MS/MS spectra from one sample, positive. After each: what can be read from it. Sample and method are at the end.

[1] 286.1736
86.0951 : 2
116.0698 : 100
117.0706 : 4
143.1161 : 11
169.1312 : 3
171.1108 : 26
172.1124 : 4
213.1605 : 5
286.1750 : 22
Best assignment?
Likely formula C13H23N3O4 ([M+H]+, ion C13H24N3O4+). Likely class: Carboxylic acids and derivatives. Estimated probability 0.96. It comes off at 47 s.
Possible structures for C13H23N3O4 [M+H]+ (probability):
  Gly-Leu-Pro, CC(C)CC(NC(=O)CN)C(=O)N1CCCC1C(=O)O: 0.14
  Ala-Val-Pro, CC(N)C(=O)NC(C(=O)N1CCCC1C(=O)O)C(C)C: 0.09
  Gly-Ile-Pro, CCC(C)C(NC(=O)CN)C(=O)N1CCCC1C(=O)O: 0.06
  CC(C)CC(N)C(=O)NCC(=O)N1CCCC1C(=O)O: 0.06
  Val-Ala-Pro, CC(NC(=O)C(N)C(C)C)C(=O)N1CCCC1C(=O)O: 0.03
  not listed: 0.62
Peak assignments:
  116.0698 C5H10NO2+
  143.1161 C7H15N2O+
  171.1108 C8H15N2O2+
  213.1605 C11H21N2O2+
  286.1750 precursor

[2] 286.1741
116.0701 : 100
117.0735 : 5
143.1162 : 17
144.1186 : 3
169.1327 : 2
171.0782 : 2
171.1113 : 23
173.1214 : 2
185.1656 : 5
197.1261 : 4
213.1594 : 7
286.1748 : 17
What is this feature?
Likely formula C13H23N3O4 ([M+H]+, ion C13H24N3O4+). Likely class: Carboxylic acids and derivatives. Estimated probability 0.96. It comes off at 49 s.
Possible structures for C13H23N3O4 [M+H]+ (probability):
  Gly-Leu-Pro, CC(C)CC(NC(=O)CN)C(=O)N1CCCC1C(=O)O: 0.14
  Ala-Val-Pro, CC(N)C(=O)NC(C(=O)N1CCCC1C(=O)O)C(C)C: 0.09
  Gly-Ile-Pro, CCC(C)C(NC(=O)CN)C(=O)N1CCCC1C(=O)O: 0.06
  CC(C)CC(N)C(=O)NCC(=O)N1CCCC1C(=O)O: 0.06
  Val-Ala-Pro, CC(NC(=O)C(N)C(C)C)C(=O)N1CCCC1C(=O)O: 0.03
  not listed: 0.62
Peak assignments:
  116.0701 C5H10NO2+
  143.1162 C7H15N2O+
  171.1113 C8H15N2O2+
  185.1656 C10H21N2O+
  213.1594 C11H21N2O2+
  286.1748 precursor

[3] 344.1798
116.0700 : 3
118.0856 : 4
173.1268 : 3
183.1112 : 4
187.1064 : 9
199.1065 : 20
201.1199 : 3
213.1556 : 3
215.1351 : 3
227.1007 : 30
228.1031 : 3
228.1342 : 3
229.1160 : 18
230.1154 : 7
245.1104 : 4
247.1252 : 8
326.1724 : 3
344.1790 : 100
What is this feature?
Likely formula C15H25N3O6 ([M+H]+, ion C15H26N3O6+). Estimated probability 0.98. It comes off at 49 s.
Peak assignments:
  116.0700 C5H10NO2+
  118.0856 C5H12NO2+
  173.1268 C8H17N2O2+
  183.1112 C9H15N2O2+
  187.1064 C8H15N2O3+
  199.1065 C9H15N2O3+
  227.1007 C10H15N2O4+
  228.1342 C10H18N3O3+
  229.1160 C10H17N2O4+
  245.1104 C10H17N2O5+
  326.1724 C15H24N3O5+
  344.1790 precursor

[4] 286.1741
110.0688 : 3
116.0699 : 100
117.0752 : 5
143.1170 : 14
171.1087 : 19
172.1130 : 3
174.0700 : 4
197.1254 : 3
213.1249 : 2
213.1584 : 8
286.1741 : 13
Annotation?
Likely formula C13H23N3O4 ([M+H]+, ion C13H24N3O4+). Likely class: Carboxylic acids and derivatives. Estimated probability 0.95. It comes off at 52 s.
Possible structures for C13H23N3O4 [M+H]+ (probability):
  Gly-Leu-Pro, CC(C)CC(NC(=O)CN)C(=O)N1CCCC1C(=O)O: 0.16
  Gly-Ile-Pro, CCC(C)C(NC(=O)CN)C(=O)N1CCCC1C(=O)O: 0.07
  not listed: 0.77
Peak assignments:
  116.0699 C5H10NO2+
  143.1170 C7H15N2O+
  213.1584 C11H21N2O2+
  286.1741 precursor

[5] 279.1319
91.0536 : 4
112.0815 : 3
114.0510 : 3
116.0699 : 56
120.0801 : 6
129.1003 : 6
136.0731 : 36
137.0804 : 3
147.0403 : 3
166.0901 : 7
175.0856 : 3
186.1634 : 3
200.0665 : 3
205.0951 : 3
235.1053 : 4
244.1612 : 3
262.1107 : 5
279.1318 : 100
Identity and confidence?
C14H18N2O4, [M+H]+: tyrosyl-proline or an isomer (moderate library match). NC(Cc1ccc(O)cc1)C(=O)N1CCCC1C(=O)O. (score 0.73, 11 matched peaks). It comes off at 54 s.
Peak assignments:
  91.0536 C7H7+
  116.0699 C5H10NO2+
  120.0801 C8H10N+
  137.0804 C5H13O4+
  147.0403 C4H7N2O4+
  279.1318 precursor

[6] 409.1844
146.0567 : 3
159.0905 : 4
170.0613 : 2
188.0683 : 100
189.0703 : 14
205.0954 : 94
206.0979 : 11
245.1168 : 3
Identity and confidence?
Ion formula C22H25N4O4+; adduct and structure open. Likely class: Indoles and derivatives. Estimated probability 0.99. It comes off at 58 s.
Peak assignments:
  159.0905 C10H11N2+
  205.0954 C11H13N2O2+

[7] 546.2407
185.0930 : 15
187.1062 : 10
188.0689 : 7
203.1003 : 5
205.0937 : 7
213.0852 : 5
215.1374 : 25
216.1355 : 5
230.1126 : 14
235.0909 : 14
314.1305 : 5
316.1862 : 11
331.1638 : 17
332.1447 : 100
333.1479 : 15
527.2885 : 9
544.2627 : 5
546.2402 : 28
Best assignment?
Likely formula C22H35N5O11 ([M+H]+, ion C22H36N5O11+). Estimated probability 0.96. It comes off at 66 s.
Possible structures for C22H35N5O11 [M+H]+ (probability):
  CC(C)C(NC(=O)C(N)CC(=O)O)C(=O)N1CCCC1C(=O)NC(CO)C(=O)NC(CCC(=O)O)C(=O)O (in silico): 0.11
  CC(C)C(N)C(=O)NC(CC(=O)O)C(=O)N1CCCC1C(=O)NC(CO)C(=O)NC(CCC(=O)O)C(=O)O (in silico): 0.04
  not listed: 0.85
Peak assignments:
  185.0930 C8H13N2O3+
  187.1062 C8H15N2O3+
  205.0937 C6H13N4O4+
  230.1126 C9H16N3O4+
  235.0909 C8H15N2O6+
  316.1862 C14H26N3O5+
  332.1447 C13H22N3O7+
  546.2402 precursor

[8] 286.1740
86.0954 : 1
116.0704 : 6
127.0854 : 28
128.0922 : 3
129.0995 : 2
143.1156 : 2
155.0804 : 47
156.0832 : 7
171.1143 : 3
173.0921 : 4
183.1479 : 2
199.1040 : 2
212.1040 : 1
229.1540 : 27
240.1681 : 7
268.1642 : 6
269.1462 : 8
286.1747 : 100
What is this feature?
Ion formula C13H24N3O4+; adduct and structure open. Likely class: Polypeptides. Estimated probability 1.00. It comes off at 80 s.
Peak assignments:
  116.0704 C5H10NO2+
  127.0854 C6H11N2O+
  155.0804 C7H11N2O2+
  171.1143 C8H15N2O2+
  173.0921 C7H13N2O3+
  183.1479 C10H19N2O+
  229.1540 C11H21N2O3+
  240.1681 C12H22N3O2+
  268.1642 C13H22N3O3+
  269.1462 C13H21N2O4+
  286.1747 precursor

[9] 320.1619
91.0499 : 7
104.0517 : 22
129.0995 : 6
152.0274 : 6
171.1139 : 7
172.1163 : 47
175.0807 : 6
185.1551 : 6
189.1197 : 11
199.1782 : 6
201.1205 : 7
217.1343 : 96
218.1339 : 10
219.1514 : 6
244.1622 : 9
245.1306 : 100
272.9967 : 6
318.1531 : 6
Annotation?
Likely formula C13H25N3O4S ([M+H]+, ion C13H26N3O4S+). Likely class: Carboxylic acids and derivatives. Estimated probability 0.93. It comes off at 85 s.
Possible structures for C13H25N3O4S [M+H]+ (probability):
  Met-Leu-Gly, CSCCC(N)C(=O)NC(CC(C)C)C(=O)NCC(=O)O: 0.12
  Met-Ile-Gly, CCC(C)C(NC(=O)C(N)CCSC)C(=O)NCC(=O)O: 0.11
  not listed: 0.77
Peak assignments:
  91.0499 C2H7N2O2+
  104.0517 C4H10NS+
  152.0274 C6H6N3S+
  171.1139 C8H15N2O2+
  172.1163 C9H18NS+
  185.1551 C11H21O2+
  199.1782 C11H23N2O+
  245.1306 C11H21N2O2S+

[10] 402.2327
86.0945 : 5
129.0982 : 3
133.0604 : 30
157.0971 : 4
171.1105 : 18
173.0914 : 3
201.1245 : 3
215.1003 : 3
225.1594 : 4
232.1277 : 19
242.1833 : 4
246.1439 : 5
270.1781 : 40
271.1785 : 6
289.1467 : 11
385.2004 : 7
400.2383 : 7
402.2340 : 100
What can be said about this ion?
Likely formula C17H31N5O6 ([M+H]+, ion C17H32N5O6+). Likely class: Polypeptides. Estimated probability 0.96. It comes off at 89 s.
Possible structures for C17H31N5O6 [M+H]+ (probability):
  CCC(C)C(N)C(=O)NCC(=O)NC(C(=O)NC(CC(N)=O)C(=O)O)C(C)C (in silico): 0.07
  CC(C)CC(N)C(=O)NCC(=O)NC(C(=O)NC(CC(N)=O)C(=O)O)C(C)C (in silico): 0.05
  not listed: 0.88
Peak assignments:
  86.0945 C5H12N+
  133.0604 C4H9N2O3+
  157.0971 C7H13N2O2+
  173.0914 C7H13N2O3+
  201.1245 C9H17N2O3+
  225.1594 C12H21N2O2+
  232.1277 C9H18N3O4+
  242.1833 C12H24N3O2+
  246.1439 C10H20N3O4+
  402.2340 precursor

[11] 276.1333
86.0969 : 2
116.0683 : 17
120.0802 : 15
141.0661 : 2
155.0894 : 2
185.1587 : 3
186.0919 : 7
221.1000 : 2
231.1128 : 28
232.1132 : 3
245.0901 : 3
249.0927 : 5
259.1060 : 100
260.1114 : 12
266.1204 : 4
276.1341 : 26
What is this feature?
Ion formula C14H18N3O3+; adduct and structure open. Estimated probability 1.00. It comes off at 107 s.
Possible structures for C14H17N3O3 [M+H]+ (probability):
  Cyclo(S-Phe-S-Gln), NC(=O)CCC1NC(=O)C(Cc2ccccc2)NC1=O: 0.30
  not listed: 0.70
Peak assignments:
  120.0802 C8H10N+
  186.0919 C12H12NO+
  231.1128 C13H15N2O2+
  259.1060 C14H15N2O3+
  276.1341 precursor

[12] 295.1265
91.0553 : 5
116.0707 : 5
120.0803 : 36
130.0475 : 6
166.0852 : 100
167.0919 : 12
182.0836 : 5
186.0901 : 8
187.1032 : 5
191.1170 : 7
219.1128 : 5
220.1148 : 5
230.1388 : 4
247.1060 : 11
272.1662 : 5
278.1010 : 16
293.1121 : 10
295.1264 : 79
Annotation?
Level 3: C14H18N2O5 | [M+H]+ | Glutamylphenylalanine or isomer | NC(CCC(=O)NC(Cc1ccccc1)C(=O)O)C(=O)O. Class: Carboxylic acids and derivatives. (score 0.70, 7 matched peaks). It comes off at 108 s.
Peak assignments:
  120.0803 C8H10N+
  166.0852 C9H12NO2+
  186.0901 C12H12NO+
  278.1010 C14H16NO5+
  295.1264 precursor

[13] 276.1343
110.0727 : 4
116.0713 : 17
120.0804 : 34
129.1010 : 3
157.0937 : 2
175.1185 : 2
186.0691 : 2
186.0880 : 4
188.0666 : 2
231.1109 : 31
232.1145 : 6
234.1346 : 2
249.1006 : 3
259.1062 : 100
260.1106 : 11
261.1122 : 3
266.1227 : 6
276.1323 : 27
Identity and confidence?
Ion formula C14H18N3O3+; adduct and structure open. Estimated probability 1.00. It comes off at 108 s.
Possible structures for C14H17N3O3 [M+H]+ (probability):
  Cyclo(S-Phe-S-Gln), NC(=O)CCC1NC(=O)C(Cc2ccccc2)NC1=O: 0.30
  not listed: 0.70
Peak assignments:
  116.0713 C5H10NO2+
  120.0804 C8H10N+
  186.0880 C7H12N3O3+
  231.1109 C13H15N2O2+
  259.1062 C14H15N2O3+
  276.1323 precursor

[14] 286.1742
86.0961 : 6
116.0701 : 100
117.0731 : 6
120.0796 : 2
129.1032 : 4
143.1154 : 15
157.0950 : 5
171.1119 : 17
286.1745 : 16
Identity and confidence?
Likely formula C13H23N3O4 ([M+H]+, ion C13H24N3O4+). Likely class: Carboxylic acids and derivatives. Estimated probability 0.96. It comes off at 121 s.
Possible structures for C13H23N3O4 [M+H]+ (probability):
  Gly-Leu-Pro, CC(C)CC(NC(=O)CN)C(=O)N1CCCC1C(=O)O: 0.26
  Gly-Ile-Pro, CCC(C)C(NC(=O)CN)C(=O)N1CCCC1C(=O)O: 0.11
  CC(C)CC(N)C(=O)NCC(=O)N1CCCC1C(=O)O: 0.05
  not listed: 0.58
Peak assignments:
  86.0961 C5H12N+
  116.0701 C5H10NO2+
  157.0950 C7H13N2O2+
  171.1119 C8H15N2O2+
  286.1745 precursor

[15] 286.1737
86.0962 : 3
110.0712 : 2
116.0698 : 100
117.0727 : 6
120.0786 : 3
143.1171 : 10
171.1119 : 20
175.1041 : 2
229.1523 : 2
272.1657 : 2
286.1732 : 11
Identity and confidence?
Likely formula C13H23N3O4 ([M+H]+, ion C13H24N3O4+). Likely class: Carboxylic acids and derivatives. Estimated probability 0.95. It comes off at 123 s.
Possible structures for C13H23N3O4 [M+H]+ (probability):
  Gly-Leu-Pro, CC(C)CC(NC(=O)CN)C(=O)N1CCCC1C(=O)O: 0.14
  Ala-Val-Pro, CC(N)C(=O)NC(C(=O)N1CCCC1C(=O)O)C(C)C: 0.09
  Gly-Ile-Pro, CCC(C)C(NC(=O)CN)C(=O)N1CCCC1C(=O)O: 0.06
  CC(C)CC(N)C(=O)NCC(=O)N1CCCC1C(=O)O: 0.06
  Val-Ala-Pro, CC(NC(=O)C(N)C(C)C)C(=O)N1CCCC1C(=O)O: 0.03
  not listed: 0.62
Peak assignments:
  116.0698 C5H10NO2+
  143.1171 C7H15N2O+
  171.1119 C8H15N2O2+
  286.1732 precursor

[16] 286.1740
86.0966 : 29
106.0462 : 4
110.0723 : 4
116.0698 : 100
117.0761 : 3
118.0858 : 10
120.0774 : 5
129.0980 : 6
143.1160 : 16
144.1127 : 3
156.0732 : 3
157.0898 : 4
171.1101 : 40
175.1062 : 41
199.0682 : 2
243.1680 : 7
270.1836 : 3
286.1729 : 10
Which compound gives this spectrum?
Likely formula C13H23N3O4 ([M+H]+, ion C13H24N3O4+). Likely class: Carboxylic acids and derivatives. Estimated probability 0.91. It comes off at 124 s.
Possible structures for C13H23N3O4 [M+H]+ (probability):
  Gly-Leu-Pro, CC(C)CC(NC(=O)CN)C(=O)N1CCCC1C(=O)O: 0.26
  Gly-Ile-Pro, CCC(C)C(NC(=O)CN)C(=O)N1CCCC1C(=O)O: 0.11
  CC(C)CC(N)C(=O)NCC(=O)N1CCCC1C(=O)O: 0.05
  not listed: 0.58
Peak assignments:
  86.0966 C5H12N+
  116.0698 C5H10NO2+
  118.0858 C5H12NO2+
  120.0774 C3H10N3O2+
  143.1160 C7H15N2O+
  175.1062 C7H15N2O3+
  243.1680 C12H23N2O3+
  286.1729 precursor

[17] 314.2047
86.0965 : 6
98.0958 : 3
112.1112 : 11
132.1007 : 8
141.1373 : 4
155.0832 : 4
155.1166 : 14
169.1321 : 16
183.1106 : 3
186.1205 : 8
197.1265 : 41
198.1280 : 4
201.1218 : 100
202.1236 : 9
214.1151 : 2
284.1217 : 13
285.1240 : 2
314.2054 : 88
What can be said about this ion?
Ion formula C15H28N3O4+; adduct and structure open. Likely class: Carboxylic acids and derivatives. Estimated probability 0.99. It comes off at 147 s.
Peak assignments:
  86.0965 C5H12N+
  112.1112 C7H14N+
  132.1007 C6H14NO2+
  155.1166 C8H15N2O+
  169.1321 C9H17N2O+
  197.1265 C10H17N2O2+
  201.1218 C9H17N2O3+
  314.2054 precursor

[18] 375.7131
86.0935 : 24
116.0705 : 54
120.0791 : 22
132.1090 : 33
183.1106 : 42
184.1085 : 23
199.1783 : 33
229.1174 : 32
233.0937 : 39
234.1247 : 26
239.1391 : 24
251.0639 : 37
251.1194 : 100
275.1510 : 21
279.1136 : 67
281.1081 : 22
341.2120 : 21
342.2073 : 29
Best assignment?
No annotation. It comes off at 230 s.

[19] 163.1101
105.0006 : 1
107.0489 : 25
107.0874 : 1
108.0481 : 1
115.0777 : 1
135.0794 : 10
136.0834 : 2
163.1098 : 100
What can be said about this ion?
Ion formula C11H15O+; adduct and structure open. Estimated probability 1.00. It comes off at 248 s.
Possible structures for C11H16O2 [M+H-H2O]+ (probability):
  1-(4-ethoxyphenyl)propan-1-ol, CCOc1ccc(C(O)CC)cc1: 0.18
  not listed: 0.82
Peak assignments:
  107.0489 C7H7O+
  135.0794 C9H11O+
  163.1098 precursor

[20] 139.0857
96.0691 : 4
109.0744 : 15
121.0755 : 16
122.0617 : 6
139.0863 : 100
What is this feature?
Likely formula C7H10N2O ([M+H]+, ion C7H11N2O+). Estimated probability 0.91. It comes off at 249 s.
Possible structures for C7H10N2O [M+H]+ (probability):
  (2-amino-5-methyl-4-pyridinyl)methanol, Cc1cnc(N)cc1CO: 0.27
  3-(1H-imidazol-2-yl)but-3-en-1-ol, C=C(CCO)c1ncc[nH]1: 0.13
  (3,4-diaminophenyl)methanol, Nc1ccc(CO)cc1N: 0.07
  not listed: 0.53
Peak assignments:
  109.0744 C6H9N2+
  121.0755 C7H9N2+
  122.0617 C7H8NO+
  139.0863 precursor

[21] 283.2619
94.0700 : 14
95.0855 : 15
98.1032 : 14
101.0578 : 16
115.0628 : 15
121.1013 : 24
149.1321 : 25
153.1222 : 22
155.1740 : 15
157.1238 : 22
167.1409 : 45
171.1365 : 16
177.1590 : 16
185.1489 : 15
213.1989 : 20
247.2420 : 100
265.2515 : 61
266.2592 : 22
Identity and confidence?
Ion formula C18H35O2+; adduct and structure open. Estimated probability 0.99. It comes off at 400 s.
Possible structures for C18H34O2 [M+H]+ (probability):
  11-octyl-oxacycloundecan-2-one, CCCCCCCCC1CCCCCCCCC(=O)O1: 0.06
  13-hexyl-oxacyclotridecan-2-one, CCCCCCC1CCCCCCCCCCC(=O)O1: 0.06
  5-tetradecyloxolan-2-one, CCCCCCCCCCCCCCC1CCC(=O)O1: 0.05
  not listed: 0.83
Peak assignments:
  95.0855 C7H11+
  101.0578 C5H9O2+
  121.1013 C9H13+
  149.1321 C11H17+
  157.1238 C9H17O2+
  167.1409 C11H19O+
  171.1365 C10H19O2+
  247.2420 C18H31+
  265.2515 C18H33O+

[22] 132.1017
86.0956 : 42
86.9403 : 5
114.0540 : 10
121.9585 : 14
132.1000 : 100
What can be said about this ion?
Likely formula C6H13NO2 ([M+H]+, ion C6H14NO2+). Likely class: Carboxylic acids and derivatives. Estimated probability 0.93. It comes off at 556 s.
Possible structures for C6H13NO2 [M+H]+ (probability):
  Isoleucine, CCC(C)C(N)C(=O)O: 0.30
  Leucine, CC(C)CC(N)C(=O)O: 0.04
  not listed: 0.66
Peak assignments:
  86.0956 C5H12N+
  132.1000 precursor

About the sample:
Species: Staphylococcus haemolyticus
Instrument: maXis
Study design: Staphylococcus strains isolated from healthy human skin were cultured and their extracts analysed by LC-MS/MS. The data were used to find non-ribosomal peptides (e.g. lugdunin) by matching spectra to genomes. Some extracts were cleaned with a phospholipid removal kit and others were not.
Medium: Tryptic Soy Broth
Extract: methanol
Material: bacterial culture supernatant extract
Setting: healthy human skin isolate
Study: Staphylococcus healthy skin isolates
